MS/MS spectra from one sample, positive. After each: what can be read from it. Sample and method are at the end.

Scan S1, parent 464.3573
446.348 100 C24H48NO6+ (H2O lost)
428.338 70 C24H46NO5+ (2 H2O lost)
326.305 40 C20H40NO2+
308.294 28
284.295 25 C18H38NO+
464.358 24 C24H50NO7+ precursor
410.327 22 C24H44NO4+ (3 H2O lost)
97.028 16 C5H5O2+
84.045 12 C4H6NO+
278.284 11
368.316 11 C22H42NO3+ (C2H8O4 lost)
380.316 10 C23H42NO3+ (CH8O4 lost)
95.086 7 C7H11+
102.055 7 C4H8NO2+
What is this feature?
C24H50NO7+; most likely C24H49NO7 as [M+H]+. No structure assigned. Elutes at 4.9 min.

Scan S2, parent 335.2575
335.258 100 C21H35O3+ precursor
81.070 57 C6H9+
95.085 50 C7H11+
93.070 27 C7H9+
109.101 22 C8H13+
79.054 20 C6H7+
107.086 20 C8H11+
121.101 19 C9H13+
135.117 17 C10H15+
119.086 11 C9H11+
133.101 11 C10H13+
91.054 10 C7H7+
261.221 10 C18H29O+ (C3H6O2 lost)
105.070 9 C8H9+
Which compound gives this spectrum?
The ion is C21H35O3+. Elutes at 5.1 min.

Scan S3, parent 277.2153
277.215 100 C18H29O2+ precursor
93.070 62 C7H9+
81.070 46 C6H9+
107.085 40 C8H11+
79.054 38 C6H7+
151.112 36 C10H15O+
95.085 31 C7H11+
95.049 31 C6H7O+
121.101 28 C9H13+
133.101 27 C10H13+
135.117 25 C10H15+
81.034 25 C5H5O+
105.070 23 C8H9+
109.101 21 C8H13+
Best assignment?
The ion is C18H29O2+. Elutes at 5.3 min.

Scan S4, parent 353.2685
261.221 100 C18H29O+ (C3H8O3 lost)
81.070 61 C6H9+
95.086 60 C7H11+
109.101 39 C8H13+
121.101 37 C9H13+
243.211 35 C18H27+
135.117 33 C10H15+
93.070 32 C7H9+
149.133 30 C11H17+
107.086 29 C8H11+
123.117 23 C9H15+
173.133 20 C13H17+
353.269 20 C21H37O4+ precursor
163.148 19 C12H19+
What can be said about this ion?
The ion is C21H37O4+. Class: Fatty Acyls. Elutes at 5.0 min.

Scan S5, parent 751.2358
161.060 100 C10H9O2+
215.069 50 C11H12NaO3+
133.065 37 C9H9O+
193.086 34 C11H13O3+
231.062 31 C11H12NaO4+
454.192 30
587.186 29
395.110 29 C20H20NaO7+
147.044 27 C9H7O2+
184.049 25 C10H9NaO2+•
191.070 23 C11H11O3+
105.070 13 C8H9+
453.187 12
176.044 11 C8H9NaO3+•
Identity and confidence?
C40H40NaO13+; most likely C40H40O13 as [M+Na]+. No structure assigned. Elutes at 4.8 min.

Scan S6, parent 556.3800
520.363 100 C30H50NO6+ (2 H2O lost)
125.047 97 C6H7NO2+•
240.123 81 C12H18NO4+
194.117 77 C11H16NO2+
538.373 61 C30H52NO7+ (H2O lost)
492.368 49 C29H50NO5+ (CH2O2 + H2O lost)
86.096 28 C5H12N+
212.128 26 C11H18NO3+
258.133 25 C12H20NO5+
138.055 18 C7H8NO2+
230.139 18 C11H20NO4+
184.060 13 C8H10NO4+
276.144 12 C12H22NO6+
97.029 11 C5H5O2+
Which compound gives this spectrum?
C30H54NO8+; most likely C30H53NO8 as [M+H]+. No structure assigned. Elutes at 5.2 min.

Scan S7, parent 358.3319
102.091 100 C5H12NO+
300.289 79 C18H38NO2+ (C3H6O lost)
282.279 73 C18H36NO+ (C3H8O2 lost)
358.332 70 C21H44NO3+ precursor
270.279 12 C17H36NO+ (C4H8O2 lost)
95.086 9 C7H11+
81.070 8 C6H9+
252.269 7 C17H34N+
264.268 7 C18H34N+ (C3H10O3 lost)
83.086 6 C6H11+
340.319 5 C21H42NO2+ (H2O lost)
109.101 4 C8H13+
Which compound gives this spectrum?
C21H44NO3+; most likely C21H43NO3 as [M+H]+. No structure assigned. Elutes at 5.2 min.
Candidates for C21H43NO3 [M+H]+, with the chance of each: CCCCCCCCCCCCCCC1OC(C)(C)OC1C(N)CO: 0.14; CCCCCCCCCCCCCCC(O)C1OC(C)(C)OCC1N: 0.06; something else: 0.80

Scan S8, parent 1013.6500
104.107 100 C5H14NO+
459.249 64
518.320 58
146.982 11 C2H5NaO4P+
86.097 10 C5H12N+
529.252 7
198.973 6
313.273 6 C19H37O3+
279.800 5
820.078 5
Best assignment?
The ion is C48H100N2NaO14P2+. Class: Glycerophospholipids. Elutes at 5.2 min.

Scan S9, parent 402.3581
130.123 100 C7H16NO+
402.358 72 C23H48NO4+ precursor
316.284 22 C18H38NO3+ (C5H10O lost)
384.348 17 C23H46NO3+ (H2O lost)
366.337 8 C23H44NO2+ (2 H2O lost)
298.274 8 C18H36NO2+
128.107 7 C7H14NO+
95.086 6 C7H11+
280.263 6
186.149 5 C10H20NO2+
81.070 5 C6H9+
What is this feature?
C23H48NO4+; most likely C23H47NO4 as [M+H]+. No structure assigned. Elutes at 5.0 min.

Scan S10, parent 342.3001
88.076 100 C4H10NO+
342.301 57 C20H40NO3+ precursor
280.263 41 C18H34NO+ (C2H6O2 lost)
298.274 35 C18H36NO2+ (C2H4O lost)
95.086 15 C7H11+
81.070 12 C6H9+
250.254 6 C17H32N+ (C3H8O3 lost)
324.289 6 C20H38NO2+ (H2O lost)
109.101 6 C8H13+
93.070 6 C7H9+
119.086 5 C9H11+
83.086 5 C6H11+
262.253 5 C18H32N+ (C2H8O3 lost)
135.117 5 C10H15+
What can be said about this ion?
The ion is C20H40NO3+. Elutes at 5.0 min.

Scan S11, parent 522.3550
184.073 100 C5H15NO4P+
104.107 76 C5H14NO+
522.355 20 C26H53NO7P+ precursor
86.096 18 C5H12N+
125.000 8 C2H6O4P+
504.345 8 C26H51NO6P+ (H2O lost)
What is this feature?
Level 3: LPC 18:1 | C26H52NO7P | [M+H]+. Elutes at 5.2 min.

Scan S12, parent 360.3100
88.076 100 C4H10NO+
360.312 26 C20H42NO4+ precursor
342.301 15 C20H40NO3+ (H2O lost)
293.211 13
324.290 9 C20H38NO2+ (2 H2O lost)
316.285 8 C18H38NO3+ (C2H4O lost)
99.080 8 C6H11O+
81.070 6 C6H9+
95.085 6 C7H11+
Best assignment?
Best ion formula, uncertain: C20H42NO4+. Elutes at 4.7 min.

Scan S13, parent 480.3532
462.343 100 C24H48NO7+ (H2O lost)
206.102 86 C8H16NO5+
444.332 47 C24H46NO6+ (2 H2O lost)
480.353 36 C24H50NO8+ precursor
342.301 28 C20H40NO3+
86.060 24 C4H8NO+
97.028 20 C5H5O2+
84.045 19 C4H6NO+
426.322 18 C24H44NO5+ (3 H2O lost)
324.289 15
186.076 14 C8H12NO4+
188.092 14 C8H14NO4+
204.087 11 C8H14NO5+
384.311 9 C22H42NO4+ (C2H8O4 lost)
Annotation?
C24H50NO8+; most likely C24H49NO8 as [M+H]+. No structure assigned. Elutes at 4.7 min.

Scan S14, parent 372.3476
300.289 100 C18H38NO2+ (C4H8O lost)
372.347 95 C22H46NO3+ precursor
116.107 88 C6H14NO+
282.279 79 C18H36NO+ (C4H10O2 lost)
309.242 13
270.279 13 C17H36NO+
95.086 11 C7H11+
277.216 10
264.268 10
252.268 9 C17H34N+
81.070 9 C6H9+
83.086 7 C6H11+
354.337 7 C22H44NO2+ (H2O lost)
109.101 6 C8H13+
What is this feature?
C22H46NO3+; most likely C22H45NO3 as [M+H]+. No structure assigned. Elutes at 5.3 min.

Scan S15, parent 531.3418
136.076 100 C8H10NO+
182.081 40 C9H12NO3+
165.055 26 C9H9O3+
398.305 12 C26H40NO2+
322.274 6 C20H36NO2+
119.049 6 C8H7O+
513.334 4 C30H45N2O5+ (H2O lost)
91.054 4 C7H7+
Which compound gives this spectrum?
C30H47N2O6+; most likely C30H46N2O6 as [M+H]+. No structure assigned. Class: Carboxylic acids and derivatives. Elutes at 5.3 min.
Candidates for C30H46N2O6 [M+H]+, with the chance of each: CCCCCC=CCC=CCCCCCCCC(=O)NC(CO)C(=O)NC(Cc1ccc(O)cc1)C(=O)O (in silico): 0.13; CCCCCC=CCC=CCCCCCCCC(=O)NC(Cc1ccc(O)cc1)C(=O)NC(CO)C(=O)O (in silico): 0.10; something else: 0.77

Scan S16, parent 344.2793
277.216 100 C18H29O2+ (CH9NO2 lost)
309.242 80 C19H33O3+ (H2O + NH3 lost)
109.101 34 C8H13+
295.226 29 C18H31O3+ (CH7NO lost)
81.070 24 C6H9+
95.085 22 C7H11+
93.070 20 C7H9+
249.221 20 C17H29O+ (C2H9NO3 lost)
137.096 16 C9H13O+
107.085 16 C8H11+
121.101 16 C9H13+
161.132 15 C12H17+
173.118 15 C9H17O3+
139.112 14 C9H15O+
What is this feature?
The ion is C19H38NO4+. Class: Fatty Acyls. Elutes at 5.3 min.

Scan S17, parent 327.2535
277.216 100 C18H29O2+ (CH6O2 lost)
309.242 69 C19H33O3+ (H2O lost)
81.070 46 C6H9+
93.070 44 C7H9+
95.085 41 C7H11+
109.101 39 C8H13+
107.085 33 C8H11+
165.127 31 C11H17O+
295.226 29 C18H31O3+ (CH4O lost)
79.054 26 C6H7+
121.101 26 C9H13+
133.101 26 C10H13+
83.086 24 C6H11+
119.086 24 C9H11+
Annotation?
Level 3: related to the [M+H]+ ion of methyl (2E,6E,10R)-10,11-dihydroxy-3,7,11-trimethyldodeca-2,6-dienoate, COC(=O)C=C(C)CCC=C(C)CCC(O)C(C)(C)O, with +C3H6 (+42.0470 Da). Formula C19H34O4, [M+H]+. The scaffold is a hypothesis. Elutes at 5.3 min.

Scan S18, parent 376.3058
97.101 100 C7H13+
309.242 41 C19H33O3+ (CH9NO2 lost)
277.216 40 C18H29O2+ (C2H13NO3 lost)
129.127 35 C8H17O+
109.101 18 C8H13+
173.117 17 C9H17O3+
295.226 16 C18H31O3+ (C2H11NO2 lost)
137.096 11 C9H13O+
155.107 9 C9H15O2+
95.085 8 C7H11+
249.221 7 C17H29O+
187.133 7 C10H19O3+
119.085 7 C9H11+
81.070 6 C6H9+
Identity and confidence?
C20H42NO5+; most likely C20H38O5 as [M+NH4]+. No structure assigned. Class: Fatty Acyls. Elutes at 5.3 min.

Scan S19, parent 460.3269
424.306 100 C24H42NO5+ (2 H2O lost)
442.317 46 C24H44NO6+ (H2O lost)
394.296 36 C23H40NO4+ (CH6O3 lost)
406.296 32 C24H40NO4+ (3 H2O lost)
262.253 14 C18H32N+
274.253 14
460.328 13 C24H46NO7+ precursor
280.263 13 C18H34NO+
304.263 12
81.070 7 C6H9+
95.086 7 C7H11+
376.285 6 C23H38NO3+ (CH8O4 lost)
94.065 6 C6H8N+
80.050 6 C5H6N+
What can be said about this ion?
C24H46NO7+; most likely C24H45NO7 as [M+H]+. No structure assigned. Elutes at 4.8 min.

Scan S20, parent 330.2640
81.070 100 C6H9+
109.101 93 C8H13+
173.117 83 C9H17O3+
277.216 66 C18H29O2+ (2 H2O + NH3 lost)
155.107 55 C9H15O2+
95.086 50 C7H11+
93.070 50 C7H9+
107.086 40 C8H11+
119.086 35 C9H11+
295.226 35 C18H31O3+ (H2O + NH3 lost)
123.117 31 C9H15+
83.086 31 C6H11+
79.054 29 C6H7+
121.101 25 C9H13+
Identity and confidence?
The ion is C18H36NO4+. Elutes at 4.8 min.

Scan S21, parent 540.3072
104.107 100 C5H14NO+
481.233 65 C23H39NaO7P+ (C3H9N lost)
146.982 19 C2H5NaO4P+
86.097 14 C5H12N+
540.305 13 C26H48NNaO7P+ precursor
335.258 4 C21H35O3+
What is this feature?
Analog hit: LPC 18:1 | [M+Na]+ | delta -4.0313 | -H4. That gives C26H48NO7P ([M+Na]+). Likely change: four fewer hydrogens (two more double bonds or rings). Elutes at 4.9 min.

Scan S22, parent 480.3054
339.289 100 C21H39O3+
130.050 56 C5H8NO3+
147.076 51
84.044 34 C4H6NO+
83.060 21
308.294 11 C20H38NO+
95.085 10 C7H11+
101.071 10
129.066 8
81.070 8 C6H9+
280.263 8 C18H34NO+
155.010 7 C3H8O5P+
263.237 7 C18H31O+
83.085 6 C6H11+
What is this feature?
[M+H]+ of LPE 18:1, C23H46NO7P (rule-based lipid annotation). Elutes at 5.2 min.

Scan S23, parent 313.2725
313.273 100 C19H37O3+ precursor
95.086 25 C7H11+
85.101 25 C6H13+
81.070 17 C6H9+
83.086 17 C6H11+
109.101 14 C8H13+
257.247 8 C16H33O2+ (C3H4O lost)
97.101 8 C7H13+
123.117 7 C9H15+
89.060 5
103.075 4 C5H11O2+
239.238 4 C16H31O+ (C3H6O2 lost)
137.133 3 C10H17+
111.117 2 C8H15+
Annotation?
The ion is C19H37O3+. Class: Glycerolipids. Elutes at 5.1 min.

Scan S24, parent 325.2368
275.200 100 C18H27O2+ (CH6O2 lost)
109.101 77 C8H13+
95.085 54 C7H11+
81.070 53 C6H9+
119.086 44 C9H11+
93.070 42 C7H9+
107.086 42 C8H11+
133.101 37 C10H13+
147.117 36 C11H15+
105.070 36 C8H9+
79.054 33 C6H7+
307.226 33 C19H31O3+ (H2O lost)
91.054 29 C7H7+
121.101 29 C9H13+
What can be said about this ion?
C19H33O4+; most likely C19H32O4 as [M+H]+. No structure assigned. Elutes at 5.2 min.

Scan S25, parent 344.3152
88.076 100 C4H10NO+
300.289 65 C18H38NO2+ (C2H4O lost)
344.316 65 C20H42NO3+ precursor
282.279 63 C18H36NO+ (C2H6O2 lost)
326.305 11 C20H40NO2+ (H2O lost)
270.279 11 C17H36NO+ (C3H6O2 lost)
277.215 8
95.085 8 C7H11+
252.268 7 C17H34N+ (C3H8O3 lost)
264.268 7 C18H34N+ (C2H8O3 lost)
99.080 7 C6H11O+
81.070 6 C6H9+
83.086 6 C6H11+
308.293 5 C20H38NO+ (2 H2O lost)
Identity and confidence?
The ion is C20H42NO3+. Elutes at 5.1 min.

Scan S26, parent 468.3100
184.073 100 C5H15NO4P+
104.107 85 C5H14NO+
468.309 20 C22H47NO7P+ precursor
86.097 17 C5H12N+
450.298 9 C22H45NO6P+ (H2O lost)
125.000 6 C2H6O4P+
Best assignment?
LPC 14:0, C22H46NO7P, [M+H]+; lysophosphatidylcholine by its class-specific fragments. Elutes at 4.9 min.

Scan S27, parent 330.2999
330.300 100 C19H40NO3+ precursor
282.279 43 C18H36NO+ (CH4O2 lost)
312.289 25 C19H38NO2+ (H2O lost)
294.278 22 C19H36NO+ (2 H2O lost)
300.289 18 C18H38NO2+ (CH2O lost)
86.060 11 C4H8NO+
264.268 10 C18H34N+ (CH6O3 lost)
95.085 10 C7H11+
130.086 8 C6H12NO2+
265.253 7 C18H33O+ (CH7NO2 lost)
266.285 7 C18H36N+ (CH2O2 + H2O lost)
270.280 7 C17H36NO+ (C2H4O2 lost)
81.070 6 C6H9+
83.086 6 C6H11+
Annotation?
The ion is C19H40NO3+. Elutes at 5.1 min.

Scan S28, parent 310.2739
292.263 100 C19H34NO+ (H2O lost)
310.274 56 C19H36NO2+ precursor
274.253 12 C19H32N+ (2 H2O lost)
93.070 10 C7H9+
81.070 7 C6H9+
264.266 7
Which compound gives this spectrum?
The ion is C19H36NO2+. Elutes at 4.7 min.

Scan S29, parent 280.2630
280.263 100 C18H34NO+ precursor
81.070 12 C6H9+
95.086 11 C7H11+
250.253 9 C17H32N+ (CH2O lost)
262.253 6 C18H32N+ (H2O lost)
93.070 5 C7H9+
79.054 5 C6H7+
109.101 5 C8H13+
83.086 4 C6H11+
121.101 4 C9H13+
91.054 4 C7H7+
82.065 4 C5H8N+
119.086 3 C9H11+
86.060 3 C4H8NO+
What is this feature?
The ion is C18H34NO+. Elutes at 4.8 min.

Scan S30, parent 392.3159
132.102 100 C6H14NO2+
86.096 91 C5H12N+
149.023 11 C8H5O3+
261.222 10 C18H29O+
81.070 8 C6H9+
346.311 7 C23H40NO+ (CH2O2 lost)
95.086 7 C7H11+
121.101 7 C9H13+
243.211 6 C18H27+
351.147 6
392.317 6 C24H42NO3+ precursor
107.086 5 C8H11+
149.132 5 C11H17+
102.055 5 C4H8NO2+
What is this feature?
C24H42NO3+; most likely C24H41NO3 as [M+H]+. No structure assigned. Class: Carboxylic acids and derivatives. Elutes at 5.2 min.

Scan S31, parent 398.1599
131.049 100 C9H7O+
171.081 88 C12H11O+
265.122 46 C18H17O2+
121.065 45 C8H9O+
107.049 44 C7H7O+
157.065 24 C11H9O+
129.070 18 C10H9+
147.080 17 C10H11O+
250.098 14 C17H14O2+•
172.089 14 C12H12O+•
91.054 11 C7H7+
237.128 8 C17H17O+
187.075 7 C12H11O2+
161.060 7 C10H9O2+
What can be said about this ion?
Best formula C22H23NO6 as [M+H]+; not identified further. Elutes at 4.7 min.

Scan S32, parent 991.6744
184.073 100 C5H15NO4P+
104.107 91 C5H14NO+
496.339 77 C24H51NO7P+
478.329 16 C24H49NO6P+
86.097 15 C5H12N+
195.003 5
Annotation?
The ion is C48H101N2O14P2+. Class: Glycerophospholipids. Elutes at 5.2 min.

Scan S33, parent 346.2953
130.086 100 C6H12NO2+
187.148 38 C14H19+
112.076 22 C6H10NO+
310.273 15 C19H36NO2+ (2 H2O lost)
328.285 13 C19H38NO3+ (H2O lost)
346.295 12 C19H40NO4+ precursor
81.070 9 C6H9+
95.086 7 C7H11+
86.060 7 C4H8NO+
145.101 6 C11H13+
292.262 6 C19H34NO+ (3 H2O lost)
107.085 6 C8H11+
131.086 5 C10H11+
105.070 5 C8H9+
Which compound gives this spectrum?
The ion is C19H40NO4+. Elutes at 4.6 min.

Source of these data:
Organism or sample type: Zea mays
Mass spectrometer: Q-Exactive
Preparation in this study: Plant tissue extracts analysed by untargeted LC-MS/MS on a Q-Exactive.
Material: seed
Treatment: uninoculated control
Time: time point T3
Study: Corn Time Laps II
